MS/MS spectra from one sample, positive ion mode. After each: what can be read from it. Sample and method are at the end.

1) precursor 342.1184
top, > 50 %	301.068 228.066 [C13H10NO3+] 210.055 [C13H8NO2+] 138.055 [C7H8NO2+] 120.044 [C7H6NO+] 85.028 [C4H5O2+]
high, 15–50 %	257.078 162.055 [C9H8NO2+] 127.039 [C6H7O3+] 109.028 [C6H5O2+]
Interpretation: Likely formula C15H19NO8 ([M+H]+, ion C15H20NO8+). Retention time: 3.5 min.
Ranked candidates for C15H19NO8 [M+H]+: CC(=O)OCC1OC(Nc2ccccc2C(=O)O)C(O)C(O)C1O (in silico) (0.13) | none of these (0.87)

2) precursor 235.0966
top, > 50 %	217.086 [C13H13O3+ (H2O lost)]
high, 15–50 %	235.096 [C13H15O4+ (precursor)] 189.091 [C12H13O2+ (CH2O2 lost)] 185.060 [C12H9O2+ (CH6O2 lost)] 175.075 [C11H11O2+ (C2H4O2 lost)] 161.096 [C11H13O+ (C2H2O3 lost)]
mid, 4–15 %	218.089 191.070 [C11H11O3+ (C2H4O lost)] 174.068
low, ≤ 4 %	217.121
Interpretation: Likely formula C13H14O4 ([M+H]+, ion C13H15O4+). Retention time: 3.5 min.

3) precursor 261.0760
top, > 50 %	261.076 [C14H13O5+ (precursor)] 217.086 [C13H13O3+ (CO2 lost)]
high, 15–50 %	243.065 [C14H11O4+ (H2O lost)] 233.081 [C13H13O4+ (CO lost)] 215.070 [C13H11O3+ (CH2O2 lost)]
mid, 4–15 %	218.089 199.075 [C13H11O2+ (CH2O3 lost)] 189.091 [C12H13O2+ (C2O3 lost)] 187.075 [C12H11O2+ (C2H2O3 lost)]
low, ≤ 4 %	205.086
Interpretation: Ion formula C14H13O5+; adduct and structure open. Retention time: 3.5 min.

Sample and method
Source: Alternaria
Acquired on: Q Exactive
Method: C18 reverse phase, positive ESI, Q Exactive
Material: fungal culture extract
Extract: ethyl acetate
Time: 3 weeks
Data set: Chemical and Genetic Fungal Diversity
Keywords: LCMS, ALTERNARIA
Repository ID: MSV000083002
